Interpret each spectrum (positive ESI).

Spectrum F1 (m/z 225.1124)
(225.112 0.84) C12H17O4+ precursor
(207.138 0.22)
(189.128 0.09)
(179.143 0.06)
(167.107 0.04) C10H15O2+ (loss of C2H2O2)
(165.128 0.11)
(165.091 1.00) C10H13O2+ (loss of C2H4O2)
(161.133 0.09)
(149.133 0.06)
(149.096 0.12) C10H13O+ (loss of C2H4O3)
(147.117 0.12) C11H15+ (loss of CH2O4)
(139.112 0.05) C9H15O+ (loss of C3H2O3)
(137.096 0.27) C9H13O+ (loss of C3H4O3)
(135.117 0.04) C10H15+ (loss of C2H2O4)
(133.101 0.07) C10H13+ (loss of C2H4O4)
(125.096 0.04) C8H13O+ (loss of C4H4O3)
(123.117 0.04) C9H15+ (loss of C3H2O4)
(123.081 0.07) C8H11O+ (loss of C4H6O3)
(121.101 0.17) C9H13+ (loss of C3H4O4)
(121.065 0.05) C8H9O+ (loss of C4H8O3)
(119.086 0.12) C9H11+ (loss of C3H6O4)
(113.060 0.05) C6H9O2+ (loss of C6H8O2)
(109.101 0.58) C8H13+ (loss of C4H4O4)
(109.065 0.06) C7H9O+ (loss of C5H8O3)
(107.086 0.17) C8H11+ (loss of C4H6O4)
(105.070 0.07) C8H9+ (loss of C4H8O4)
(99.044 0.06) C5H7O2+ (loss of C7H10O2)
(95.086 0.13) C7H11+ (loss of C5H6O4)
(95.049 0.04) C6H7O+ (loss of C6H10O3)
(93.070 0.09) C7H9+ (loss of C5H8O4)
(85.065 0.06) C5H9O+ (loss of C7H8O3)
(81.070 0.22) C6H9+ (loss of C6H8O4)
(79.054 0.08) C6H7+ (loss of C6H10O4)
Assignment: Composition C12H17O4+; not identified further. (p = 1.00). Eluted at 7.1 min.

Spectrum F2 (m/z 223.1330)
(223.133 0.39) C13H19O3+ precursor
(205.159 0.08)
(205.122 0.17) C13H17O2+ (loss of H2O)
(191.107 0.16) C12H15O2+ (loss of CH4O)
(187.148 0.09)
(177.127 0.11) C12H17O+ (loss of CH2O2)
(165.128 0.04) C11H17O+ (loss of C2H2O2)
(165.091 0.13) C10H13O2+ (loss of C3H6O)
(163.112 0.24) C11H15O+ (loss of C2H4O2)
(161.132 0.04) C12H17+ (loss of CH2O3)
(159.117 0.09) C12H15+ (loss of CH2O2 + H2O)
(149.096 1.00) C10H13O+ (loss of C3H6O2)
(147.117 0.12) C11H15+ (loss of C2H4O3)
(145.101 0.15) C11H13+ (loss of C2H6O3)
(137.096 0.04) C9H13O+ (loss of C4H6O2)
(135.117 0.07) C10H15+ (loss of C3H4O3)
(133.101 0.06) C10H13+ (loss of C3H6O3)
(123.080 0.07) C8H11O+ (loss of C5H8O2)
(121.101 0.15) C9H13+ (loss of C4H6O3)
(119.086 0.13) C9H11+ (loss of C4H8O3)
(109.101 0.08) C8H13+ (loss of C5H6O3)
(107.086 0.15) C8H11+ (loss of C5H8O3)
(105.070 0.05) C8H9+ (loss of C5H10O3)
(95.086 0.06) C7H11+ (loss of C6H8O3)
(93.070 0.05) C7H9+ (loss of C6H10O3)
Assignment: Composition C13H19O3+; not identified further. (p = 1.00). Eluted at 6.9 min.

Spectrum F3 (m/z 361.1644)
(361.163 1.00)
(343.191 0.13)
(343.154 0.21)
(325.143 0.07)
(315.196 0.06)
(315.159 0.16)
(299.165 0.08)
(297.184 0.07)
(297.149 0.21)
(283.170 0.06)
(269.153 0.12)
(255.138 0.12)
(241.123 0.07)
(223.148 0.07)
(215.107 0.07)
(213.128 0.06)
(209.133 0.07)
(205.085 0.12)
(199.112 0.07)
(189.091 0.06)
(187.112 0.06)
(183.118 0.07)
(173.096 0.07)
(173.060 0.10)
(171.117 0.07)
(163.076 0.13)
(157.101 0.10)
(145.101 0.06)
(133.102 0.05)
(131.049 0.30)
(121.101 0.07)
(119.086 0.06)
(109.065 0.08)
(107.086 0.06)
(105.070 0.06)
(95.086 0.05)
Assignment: No annotation. Eluted at 7.0 min.

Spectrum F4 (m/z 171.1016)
(171.102 0.69) C9H15O3+ precursor
(148.019 0.05)
(142.146 0.14)
(135.117 0.05)
(113.107 0.06)
(111.081 0.04) C7H11O+ (loss of C2H4O2)
(107.086 0.04) C8H11+ (loss of CH2O2 + H2O)
(106.963 0.05)
(100.112 0.31)
(99.081 1.00) C6H11O+ (loss of C3H4O2)
(95.086 0.04) C7H11+ (loss of C2H4O3)
(93.070 0.05) C7H9+ (loss of C2H6O3)
(89.071 0.05)
(88.953 0.16)
(81.070 0.94) C6H9+ (loss of C3H6O3)
(79.054 0.28) C6H7+ (loss of C3H8O3)
Assignment: Composition C9H15O3+; not identified further. (p = 0.99). Eluted at 7.0 min.

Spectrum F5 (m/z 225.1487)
(225.149 0.32) C13H21O3+ precursor
(207.138 0.36) C13H19O2+ (loss of H2O)
(189.164 0.10)
(189.128 0.16) C13H17O+ (loss of 2 H2O)
(179.143 0.09) C12H19O+ (loss of CH2O2)
(179.107 0.06) C11H15O2+ (loss of C2H6O)
(167.107 0.07) C10H15O2+ (loss of C3H6O)
(165.128 0.19) C11H17O+ (loss of C2H4O2)
(165.091 1.00) C10H13O2+ (loss of C3H8O)
(161.133 0.16) C12H17+ (loss of CH2O2 + H2O)
(149.133 0.11) C11H17+ (loss of C2H4O3)
(149.096 0.27) C10H13O+ (loss of C3H8O2)
(147.117 0.24) C11H15+ (loss of C2H6O3)
(145.101 0.06) C11H13+ (loss of C2H8O3)
(139.112 0.08) C9H15O+ (loss of C4H6O2)
(137.096 0.24) C9H13O+ (loss of C4H8O2)
(135.117 0.06) C10H15+ (loss of C3H6O3)
(133.101 0.13) C10H13+ (loss of C3H8O3)
(131.086 0.06) C10H11+ (loss of C3H10O3)
(125.096 0.06) C8H13O+ (loss of C5H8O2)
(123.117 0.09) C9H15+ (loss of C4H6O3)
(123.080 0.10) C8H11O+ (loss of C5H10O2)
(121.101 0.30) C9H13+ (loss of C4H8O3)
(119.086 0.16) C9H11+ (loss of C4H10O3)
(113.060 0.09) C6H9O2+ (loss of C7H12O)
(111.081 0.06) C7H11O+ (loss of C6H10O2)
(109.101 0.93) C8H13+ (loss of C5H8O3)
(109.065 0.11) C7H9O+ (loss of C6H12O2)
(107.086 0.30) C8H11+ (loss of C5H10O3)
(105.070 0.11) C8H9+ (loss of C5H12O3)
(99.044 0.10) C5H7O2+ (loss of C8H14O)
(97.065 0.07) C6H9O+ (loss of C7H12O2)
(95.086 0.19) C7H11+ (loss of C6H10O3)
(93.070 0.15) C7H9+ (loss of C6H12O3)
(85.065 0.13) C5H9O+ (loss of C8H12O2)
(81.070 0.20) C6H9+ (loss of C7H12O3)
Assignment: Likely formula C13H20O3 ([M+H]+, ion C13H21O3+). (p = 0.88). Eluted at 7.1 min.

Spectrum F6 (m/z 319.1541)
(319.153 1.00) C18H23O5+ precursor
(301.180 0.25)
(301.144 0.52) C18H21O4+ (loss of H2O)
(283.170 0.16)
(283.134 0.17) C18H19O3+ (loss of 2 H2O)
(273.184 0.14)
(273.148 0.31) C17H21O3+ (loss of CH2O2)
(259.133 0.18) C16H19O3+ (loss of C2H4O2)
(257.153 0.10)
(255.139 0.26) C17H19O2+ (loss of CH2O2 + H2O)
(245.154 0.12) C16H21O2+ (loss of C2H2O3)
(241.124 0.24) C16H17O2+ (loss of C2H6O3)
(231.139 0.13) C15H19O2+ (loss of C3H4O3)
(227.143 0.12) C16H19O+ (loss of C2H4O4)
(217.123 0.09) C14H17O2+ (loss of C4H6O3)
(213.164 0.10) C16H21+ (loss of C2H2O5)
(213.127 0.11) C15H17O+ (loss of C3H6O4)
(199.112 0.15) C14H15O+ (loss of C4H8O4)
(185.133 0.12) C14H17+ (loss of C4H6O5)
(173.132 0.09) C13H17+ (loss of C5H6O5)
(171.117 0.17) C13H15+ (loss of C5H8O5)
(163.076 0.10) C10H11O2+ (loss of C8H12O3)
(159.117 0.13) C12H15+ (loss of C6H8O5)
(157.102 0.12) C12H13+ (loss of C6H10O5)
(145.101 0.13) C11H13+ (loss of C7H10O5)
(133.101 0.12) C10H13+ (loss of C8H10O5)
(131.049 0.09) C9H7O+ (loss of C9H16O4)
(121.102 0.12) C9H13+ (loss of C9H10O5)
(121.065 0.11) C8H9O+ (loss of C10H14O4)
(119.086 0.11) C9H11+
(113.060 0.27) C6H9O2+
(109.101 0.10) C8H13+
(109.065 0.13) C7H9O+
(107.086 0.13) C8H11+
(95.086 0.11) C7H11+
(93.070 0.09) C7H9+
Assignment: Composition C18H23O5+; not identified further. (p = 1.00). Eluted at 7.1 min.

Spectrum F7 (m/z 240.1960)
(240.196 0.81) C14H26NO2+ precursor
(222.185 0.13) C14H24NO+ (loss of H2O)
(159.102 0.09)
(141.091 0.08) C8H13O2+ (loss of C6H13N)
(123.080 0.08) C8H11O+ (loss of C6H15NO)
(113.096 0.07) C7H13O+ (loss of C7H13NO)
(112.112 0.09) C7H14N+ (loss of C7H12O2)
(100.112 1.00) C6H14N+ (loss of C8H12O2)
(95.086 0.70) C7H11+ (loss of C7H15NO2)
(83.086 0.11) C6H11+ (loss of C8H15NO2)
Assignment: Tentative composition C14H26NO2+. (p = 0.88). Eluted at 7.0 min.

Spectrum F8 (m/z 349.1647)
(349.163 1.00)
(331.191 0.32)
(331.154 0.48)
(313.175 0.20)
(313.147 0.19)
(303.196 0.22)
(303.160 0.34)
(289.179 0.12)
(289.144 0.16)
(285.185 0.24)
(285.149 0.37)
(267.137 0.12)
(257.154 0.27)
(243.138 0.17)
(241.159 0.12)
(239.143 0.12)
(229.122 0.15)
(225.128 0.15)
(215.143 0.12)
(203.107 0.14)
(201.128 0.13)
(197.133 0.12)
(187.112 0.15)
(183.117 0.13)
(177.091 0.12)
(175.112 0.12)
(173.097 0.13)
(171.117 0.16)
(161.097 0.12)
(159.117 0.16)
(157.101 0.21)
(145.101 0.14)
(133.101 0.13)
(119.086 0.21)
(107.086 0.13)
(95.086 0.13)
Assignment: No annotation. Eluted at 7.0 min.

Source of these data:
Source given for the study: environmental samples
Instrument: Q Exactive
Sample: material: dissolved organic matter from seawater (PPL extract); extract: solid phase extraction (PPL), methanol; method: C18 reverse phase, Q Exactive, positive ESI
Title: Lab ETNP 2017 and 2018
MassIVE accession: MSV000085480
